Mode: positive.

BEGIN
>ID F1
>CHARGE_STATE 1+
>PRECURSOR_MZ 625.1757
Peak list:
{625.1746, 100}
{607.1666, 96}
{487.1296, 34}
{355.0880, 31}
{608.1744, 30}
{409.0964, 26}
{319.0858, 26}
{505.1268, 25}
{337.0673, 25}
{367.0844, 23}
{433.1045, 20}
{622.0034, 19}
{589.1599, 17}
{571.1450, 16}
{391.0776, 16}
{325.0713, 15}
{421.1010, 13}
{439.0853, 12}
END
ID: Composition C28H33O16+; not identified further. tR 114 s.
Annotated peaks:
- 319.0858 C9H19O12+
- 325.0713 C18H13O6+
- 337.0673 C19H13O6+
- 355.0880 C12H19O12+
- 367.0844 C13H19O12+
- 409.0964 C15H21O13+
- 439.0853 C19H19O12+
- 487.1296 C17H27O16+
- 571.1450 C28H27O13+ (3 H2O lost)
- 607.1666 C28H31O15+ (H2O lost)
- 625.1746 C28H33O16+ (precursor)

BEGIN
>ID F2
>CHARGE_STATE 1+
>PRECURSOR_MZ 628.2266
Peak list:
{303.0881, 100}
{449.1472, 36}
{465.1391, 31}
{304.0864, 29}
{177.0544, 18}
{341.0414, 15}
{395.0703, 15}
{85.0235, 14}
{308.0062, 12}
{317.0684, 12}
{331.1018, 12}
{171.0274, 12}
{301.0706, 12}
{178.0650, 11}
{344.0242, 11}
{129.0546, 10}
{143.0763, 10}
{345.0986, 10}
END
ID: Composition C28H38NO15+; not identified further. tR 167 s.
Annotated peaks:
- 129.0546 C6H9O3+
- 171.0274 C7H7O5+
- 177.0544 C10H9O3+
- 178.0650 C13H8N+
- 301.0706 C16H13O6+
- 304.0864 C8H18NO11+
- 308.0062 C5H10NO14+
- 317.0684 C9H17O12+
- 331.1018 C14H19O9+
- 344.0242 C12H10NO11+
- 449.1472 C15H29O15+
- 465.1391 C22H25O11+

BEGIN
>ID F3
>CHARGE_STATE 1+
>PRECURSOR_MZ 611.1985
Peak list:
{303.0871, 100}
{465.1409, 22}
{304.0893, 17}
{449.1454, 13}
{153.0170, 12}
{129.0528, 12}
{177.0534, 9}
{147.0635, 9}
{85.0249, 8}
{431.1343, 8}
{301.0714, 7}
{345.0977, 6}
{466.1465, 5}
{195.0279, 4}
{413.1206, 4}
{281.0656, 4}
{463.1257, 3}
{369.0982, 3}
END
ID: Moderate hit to Hesperidin, COc1ccc(C2CC(=O)c3c(O)cc(OC4OC(COC5OC(C)C(O)C(O)C5O)C(O)C(O)C4O)cc3O2)cc1O; C28H34O15 as [M+H]+. The formula is firmer than the structure. Ambiguous: 7-[(2-O-alpha-L-Rhamnopyranosyl-beta-D-glucopyranosyl)oxy]-4',5-dihydroxy-3'-methoxyflavanone (COc1cc(C2CC(=O)c3c(O)cc(OC4OC(CO)C(O)C(O)C4OC4OC(C)C(O)C(O)C4O)cc3O2)ccc1O) fits too. tR 167 s.
Annotated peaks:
- 129.0528 C6H9O3+
- 147.0635 C6H11O4+
- 153.0170 C7H5O4+
- 177.0534 C10H9O3+
- 195.0279 C9H7O5+
- 303.0871 C16H15O6+
- 345.0977 C18H17O7+
- 413.1206 C22H21O8+
- 431.1343 C22H23O9+
- 449.1454 C22H25O10+
- 465.1409 C22H25O11+

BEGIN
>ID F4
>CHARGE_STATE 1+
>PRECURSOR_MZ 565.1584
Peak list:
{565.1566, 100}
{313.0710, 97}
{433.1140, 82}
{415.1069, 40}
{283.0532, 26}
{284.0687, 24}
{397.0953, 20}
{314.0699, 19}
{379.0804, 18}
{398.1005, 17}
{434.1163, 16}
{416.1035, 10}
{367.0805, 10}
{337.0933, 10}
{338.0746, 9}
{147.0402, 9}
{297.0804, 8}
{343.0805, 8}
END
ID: Composition C26H29O14+; not identified further. tR 137 s.
Annotated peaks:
- 297.0804 C10H17O10+
- 313.0710 C17H13O6+
- 343.0805 C18H15O7+
- 367.0805 C20H15O7+
- 397.0953 C14H21O13+
- 415.1069 C14H23O14+
- 433.1140 C21H21O10+
- 565.1566 C26H29O14+ (precursor)

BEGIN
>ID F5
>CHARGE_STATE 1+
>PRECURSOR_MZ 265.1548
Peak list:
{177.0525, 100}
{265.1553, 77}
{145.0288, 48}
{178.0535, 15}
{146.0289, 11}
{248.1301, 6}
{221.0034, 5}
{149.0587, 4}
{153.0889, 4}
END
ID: [M+H]+, C14H20N2O3, COc1cc(C=CC(=O)NCCCCN)ccc1O, Feruloylputrescine [level 2]. tR 88 s.
Annotated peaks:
- 145.0288 C9H5O2+
- 149.0587 C9H9O2+ (*C=Cc1ccc(O)c(OC)c1)
- 177.0525 C10H9O3+ feruloyl acylium
- 265.1553 C14H21N2O3+ (precursor)

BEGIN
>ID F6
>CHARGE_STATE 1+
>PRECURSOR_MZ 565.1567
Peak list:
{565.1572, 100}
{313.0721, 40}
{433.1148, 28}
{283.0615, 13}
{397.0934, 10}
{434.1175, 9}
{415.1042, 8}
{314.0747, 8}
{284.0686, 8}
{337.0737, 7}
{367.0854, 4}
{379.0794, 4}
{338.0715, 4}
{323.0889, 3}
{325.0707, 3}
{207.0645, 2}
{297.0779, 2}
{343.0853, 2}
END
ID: Composition C26H29O14+; not identified further. Likely class: Flavonoids. tR 136 s.
Annotated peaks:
- 207.0645 C11H11O4+
- 283.0615 C16H11O5+
- 297.0779 C10H17O10+
- 313.0721 C17H13O6+
- 323.0889 C19H15O5+
- 325.0707 C18H13O6+
- 337.0737 C12H17O11+
- 343.0853 C11H19O12+
- 367.0854 C13H19O12+
- 433.1148 C21H21O10+
- 565.1572 C26H29O14+ (precursor)

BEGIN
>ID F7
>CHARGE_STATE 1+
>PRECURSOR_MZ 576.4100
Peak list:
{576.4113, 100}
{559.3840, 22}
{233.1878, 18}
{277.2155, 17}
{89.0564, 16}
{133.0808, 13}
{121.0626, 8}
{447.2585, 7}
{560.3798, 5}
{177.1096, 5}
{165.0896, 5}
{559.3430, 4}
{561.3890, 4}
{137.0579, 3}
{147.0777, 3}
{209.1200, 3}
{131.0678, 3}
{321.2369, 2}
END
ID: Composition C30H58NO9+; not identified further. tR 486 s.
Annotated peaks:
- 137.0579 C8H9O2+
- 277.2155 C18H29O2+
- 447.2585 C22H39O9+
- 559.3840 C30H55O9+ (NH3 lost)
- 560.3798 C29H54NO9+ (CH4 lost)
- 576.4113 C30H58NO9+ (precursor)

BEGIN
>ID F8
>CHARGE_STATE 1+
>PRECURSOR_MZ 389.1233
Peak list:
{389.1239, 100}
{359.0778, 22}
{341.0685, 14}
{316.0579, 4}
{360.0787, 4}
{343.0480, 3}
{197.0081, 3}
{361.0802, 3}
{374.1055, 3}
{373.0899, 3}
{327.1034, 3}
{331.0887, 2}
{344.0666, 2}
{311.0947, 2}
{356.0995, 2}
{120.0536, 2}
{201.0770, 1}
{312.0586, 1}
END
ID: C20H21O8+; most likely C20H20O8 as [M+H]+. No structure assigned. Likely class: Flavonoids. tR 361 s.
Ranked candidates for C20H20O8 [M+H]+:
- 9% 5-Demethylnobiletin, COc1ccc(-c2cc(=O)c3c(O)c(OC)c(OC)c(OC)c3o2)cc1OC
- 5% UNII-8YB4C23QVN, COc1ccc(-c2cc(=O)c3c(OC)c(OC)c(O)c(OC)c3o2)cc1OC
- 3% 4'-hydroxy-3',5,6,7,8-pentamethoxyflavone, COc1cc(-c2cc(=O)c3c(OC)c(OC)c(OC)c(OC)c3o2)ccc1O
- 83% something else
Annotated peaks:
- 197.0081 C8H5O6+
- 201.0770 C9H13O5+
- 359.0778 C18H15O8+ (C2H6 lost)
- 373.0899 C19H17O8+ (CH4 lost)
- 389.1239 C20H21O8+ (precursor)

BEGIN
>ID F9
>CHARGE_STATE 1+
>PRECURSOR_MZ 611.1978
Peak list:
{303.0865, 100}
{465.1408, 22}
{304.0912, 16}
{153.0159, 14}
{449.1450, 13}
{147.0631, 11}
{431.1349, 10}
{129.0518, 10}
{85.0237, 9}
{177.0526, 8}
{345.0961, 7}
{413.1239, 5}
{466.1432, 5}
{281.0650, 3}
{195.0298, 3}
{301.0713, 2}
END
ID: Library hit: Hesperidin; C28H34O15; [M+H]+; COc1ccc(C2CC(=O)c3c(O)cc(OC4OC(COC5OC(C)C(O)C(O)C5O)C(O)C(O)C4O)cc3O2)cc1O. Could also be Neohesperidin (COc1ccc(C2CC(=O)c3c(O)cc(OC4OC(CO)C(O)C(O)C4OC4OC(C)C(O)C(O)C4O)cc3O2)cc1O). tR 166 s.
Annotated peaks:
- 147.0631 C6H11O4+
- 177.0526 C10H9O3+
- 195.0298 C9H7O5+
- 303.0865 C16H15O6+
- 345.0961 C18H17O7+
- 431.1349 C22H23O9+
- 449.1450 C22H25O10+
- 465.1408 C22H25O11+

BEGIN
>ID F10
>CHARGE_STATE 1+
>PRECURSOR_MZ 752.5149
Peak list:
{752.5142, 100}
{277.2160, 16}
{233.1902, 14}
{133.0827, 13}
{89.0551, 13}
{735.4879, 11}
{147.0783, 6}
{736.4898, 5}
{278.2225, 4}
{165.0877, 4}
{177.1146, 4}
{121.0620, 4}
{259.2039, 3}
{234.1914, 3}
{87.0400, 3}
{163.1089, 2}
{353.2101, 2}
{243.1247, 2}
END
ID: Composition C38H74NO13+; not identified further. tR 453 s.
Annotated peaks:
- 259.2039 C18H27O+
- 277.2160 C18H29O2+
- 353.2101 C23H29O3+
- 735.4879 C38H71O13+ (NH3 lost)
- 752.5142 C38H74NO13+ (precursor)

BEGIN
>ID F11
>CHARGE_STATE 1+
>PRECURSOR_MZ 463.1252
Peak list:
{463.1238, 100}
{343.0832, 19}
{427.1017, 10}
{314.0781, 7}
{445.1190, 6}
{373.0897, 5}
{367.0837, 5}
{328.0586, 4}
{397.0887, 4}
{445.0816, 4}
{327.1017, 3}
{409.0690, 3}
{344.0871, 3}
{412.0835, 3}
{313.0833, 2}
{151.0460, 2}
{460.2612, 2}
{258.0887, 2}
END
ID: Composition C22H23O11+; not identified further. Likely class: Flavonoids. tR 148 s.
Annotated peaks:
- 313.0833 C21H13O3+
- 343.0832 C18H15O7+
- 373.0897 C19H17O8+ (C3H6O3 lost)
- 397.0887 C21H17O8+ (CH6O3 lost)
- 427.1017 C22H19O9+ (2 H2O lost)
- 463.1238 C22H23O11+ (precursor)

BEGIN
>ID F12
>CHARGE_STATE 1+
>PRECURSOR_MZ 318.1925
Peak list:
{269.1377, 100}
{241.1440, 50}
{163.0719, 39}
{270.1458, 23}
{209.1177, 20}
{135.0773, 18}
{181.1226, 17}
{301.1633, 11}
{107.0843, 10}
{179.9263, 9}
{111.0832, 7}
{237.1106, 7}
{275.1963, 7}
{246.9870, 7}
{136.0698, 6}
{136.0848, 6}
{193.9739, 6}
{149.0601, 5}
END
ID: C15H28NO6+; most likely C15H24O6 as [M+NH4]+. No structure assigned. tR 340 s.
Annotated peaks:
- 107.0843 C8H11+
- 149.0601 C9H9O2+
- 181.1226 C11H17O2+
- 209.1177 C12H17O3+
- 237.1106 C13H17O4+ (C2H11NO2 lost)
- 241.1440 C13H21O4+ (C2H7NO2 lost)
- 269.1377 C14H21O5+ (CH7NO lost)
- 301.1633 C15H25O6+ (NH3 lost)

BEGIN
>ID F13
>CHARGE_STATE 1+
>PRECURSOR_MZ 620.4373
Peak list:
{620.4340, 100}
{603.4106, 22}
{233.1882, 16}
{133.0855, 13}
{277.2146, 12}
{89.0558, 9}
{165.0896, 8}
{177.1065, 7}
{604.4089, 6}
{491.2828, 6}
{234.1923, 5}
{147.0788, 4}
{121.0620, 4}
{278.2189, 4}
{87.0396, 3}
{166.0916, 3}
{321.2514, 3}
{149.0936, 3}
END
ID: Composition C32H62NO10+; not identified further. Likely class: Benzene and substituted derivatives. tR 469 s.
Annotated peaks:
- 147.0788 C10H11O+
- 277.2146 C18H29O2+
- 491.2828 C24H43O10+
- 603.4106 C32H59O10+ (NH3 lost)
- 604.4089 C31H58NO10+ (CH4 lost)
- 620.4340 C32H62NO10+ (precursor)

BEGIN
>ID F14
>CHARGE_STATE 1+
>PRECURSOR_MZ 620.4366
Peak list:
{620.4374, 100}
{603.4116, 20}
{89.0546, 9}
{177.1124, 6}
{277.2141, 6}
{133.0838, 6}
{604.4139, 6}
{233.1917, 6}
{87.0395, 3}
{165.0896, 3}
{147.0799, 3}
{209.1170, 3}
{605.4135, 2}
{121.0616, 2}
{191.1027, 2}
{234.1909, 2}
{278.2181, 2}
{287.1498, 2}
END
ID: C32H62NO10+; most likely C32H58O10 as [M+NH4]+. No structure assigned. tR 472 s.
Ranked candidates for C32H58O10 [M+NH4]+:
- 9% CCCCCCCCc1ccc(OCCOCCOCCOCCOCCOCCOCCOCCOCCO)cc1
- 9% Igepal CA, CC(C)(C)CC(C)(C)c1ccc(OCCOCCOCCOCCOCCOCCOCCOCCOCCO)cc1
- 82% something else
Annotated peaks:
- 147.0799 C10H11O+
- 209.1170 C12H17O3+
- 277.2141 C18H29O2+
- 287.1498 C14H23O6+
- 603.4116 C32H59O10+ (NH3 lost)
- 620.4374 C32H62NO10+ (precursor)

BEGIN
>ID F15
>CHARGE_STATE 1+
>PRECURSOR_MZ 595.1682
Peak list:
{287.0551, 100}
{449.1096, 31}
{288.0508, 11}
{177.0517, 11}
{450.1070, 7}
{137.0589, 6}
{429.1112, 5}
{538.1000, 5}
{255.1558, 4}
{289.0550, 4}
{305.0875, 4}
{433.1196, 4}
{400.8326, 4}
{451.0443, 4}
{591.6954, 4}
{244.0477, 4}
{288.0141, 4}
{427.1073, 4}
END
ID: Composition C27H31O15+; not identified further. Likely class: Flavonoids. tR 142 s.
Annotated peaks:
- 137.0589 C8H9O2+
- 255.1558 C14H23O4+
- 287.0551 C15H11O6+
- 305.0875 C12H17O9+
- 427.1073 C15H23O14+
- 449.1096 C21H21O11+

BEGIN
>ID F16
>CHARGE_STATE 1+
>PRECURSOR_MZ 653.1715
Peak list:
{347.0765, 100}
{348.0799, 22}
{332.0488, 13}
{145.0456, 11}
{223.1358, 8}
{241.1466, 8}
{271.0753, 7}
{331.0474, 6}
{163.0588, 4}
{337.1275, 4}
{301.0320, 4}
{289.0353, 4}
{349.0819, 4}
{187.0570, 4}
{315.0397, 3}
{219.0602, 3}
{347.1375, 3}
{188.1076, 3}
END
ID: Composition C29H33O17+; not identified further. tR 177 s.
Annotated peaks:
- 163.0588 C6H11O5+
- 271.0753 C19H11O2+
- 301.0320 C15H9O7+
- 331.0474 C9H15O13+
- 337.1275 C17H21O7+
- 347.0765 C17H15O8+

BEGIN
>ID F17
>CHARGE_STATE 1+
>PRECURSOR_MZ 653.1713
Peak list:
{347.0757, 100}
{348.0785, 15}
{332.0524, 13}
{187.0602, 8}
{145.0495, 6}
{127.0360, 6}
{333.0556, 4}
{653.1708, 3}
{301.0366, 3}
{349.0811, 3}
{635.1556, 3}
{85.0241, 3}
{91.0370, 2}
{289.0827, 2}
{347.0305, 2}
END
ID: C29H33O17+; most likely C29H32O17 as [M+H]+. No structure assigned. tR 176 s.
Ranked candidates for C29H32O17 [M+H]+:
- 29% COc1cc(-c2oc3c(OC)c(O)cc(O)c3c(=O)c2OC2OC(COC(=O)CC(C)(O)CC(=O)O)C(O)C(O)C2O)ccc1O
- 7% COc1cc(-c2oc3cc(O)c(OC)c(O)c3c(=O)c2OC2OC(COC(=O)CC(C)(O)CC(=O)O)C(O)C(O)C2O)ccc1O (in silico)
- 64% something else
Annotated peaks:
- 145.0495 C6H9O4+
- 187.0602 C8H11O5+
- 347.0757 C17H15O8+
- 653.1708 C29H33O17+ (precursor)

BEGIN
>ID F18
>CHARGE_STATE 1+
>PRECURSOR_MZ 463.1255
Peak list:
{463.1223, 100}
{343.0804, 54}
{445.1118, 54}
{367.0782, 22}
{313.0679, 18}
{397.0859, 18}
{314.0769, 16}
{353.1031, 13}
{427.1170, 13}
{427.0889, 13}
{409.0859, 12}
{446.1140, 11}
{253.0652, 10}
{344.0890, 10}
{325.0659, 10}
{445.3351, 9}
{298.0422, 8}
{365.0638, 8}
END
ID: Composition C22H23O11+; not identified further. tR 151 s.
Annotated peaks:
- 313.0679 C17H13O6+
- 343.0804 C18H15O7+
- 365.0638 C20H13O7+ (C2H10O4 lost)
- 367.0782 C20H15O7+ (C2H8O4 lost)
- 445.1118 C22H21O10+ (H2O lost)
- 463.1223 C22H23O11+ (precursor)

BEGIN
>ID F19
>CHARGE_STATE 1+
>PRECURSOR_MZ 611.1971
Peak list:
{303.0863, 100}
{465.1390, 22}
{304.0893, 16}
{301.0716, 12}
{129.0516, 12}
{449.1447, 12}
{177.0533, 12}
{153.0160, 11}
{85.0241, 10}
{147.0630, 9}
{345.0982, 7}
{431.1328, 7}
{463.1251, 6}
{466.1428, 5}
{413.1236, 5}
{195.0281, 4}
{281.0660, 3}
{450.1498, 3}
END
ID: Hesperidin, C28H34O15, [M+H]+, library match (level 2). SMILES COc1ccc(C2CC(=O)c3c(O)cc(OC4OC(COC5OC(C)C(O)C(O)C5O)C(O)C(O)C4O)cc3O2)cc1O The isomer 7-[(2-O-alpha-L-Rhamnopyranosyl-beta-D-glucopyranosyl)oxy]-4',5-dihydroxy-3'-methoxyflavanone (COc1cc(C2CC(=O)c3c(O)cc(OC4OC(CO)C(O)C(O)C4OC4OC(C)C(O)C(O)C4O)cc3O2)ccc1O) fits about as well. (Phenylpropanoids and polyketides > Flavonoids). tR 165 s.
Annotated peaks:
- 177.0533 C10H9O3+
- 195.0281 C9H7O5+
- 303.0863 C16H15O6+
- 431.1328 C22H23O9+
- 449.1447 C22H25O10+
- 465.1390 C22H25O11+

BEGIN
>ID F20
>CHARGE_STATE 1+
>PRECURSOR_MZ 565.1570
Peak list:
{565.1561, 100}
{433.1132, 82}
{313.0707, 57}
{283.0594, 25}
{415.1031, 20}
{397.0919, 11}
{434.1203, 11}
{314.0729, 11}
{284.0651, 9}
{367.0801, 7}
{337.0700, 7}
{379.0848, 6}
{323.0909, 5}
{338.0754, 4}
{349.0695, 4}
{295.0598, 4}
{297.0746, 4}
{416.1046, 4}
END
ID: Composition C26H29O14+; not identified further. Likely class: Flavonoids. tR 134 s.
Annotated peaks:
- 283.0594 C16H11O5+
- 295.0598 C17H11O5+
- 297.0746 C17H13O5+
- 313.0707 C17H13O6+
- 323.0909 C19H15O5+
- 337.0700 C19H13O6+
- 367.0801 C20H15O7+
- 379.0848 C14H19O12+
- 397.0919 C21H17O8+
- 433.1132 C21H21O10+
- 565.1561 C26H29O14+ (precursor)

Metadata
Species: Citrus sinensis
Mass spectrometer: maXis 4G
Study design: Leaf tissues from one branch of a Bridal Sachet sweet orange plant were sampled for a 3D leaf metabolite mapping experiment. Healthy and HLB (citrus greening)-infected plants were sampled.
Material: leaf
Extract: ethanol (100%)
Project: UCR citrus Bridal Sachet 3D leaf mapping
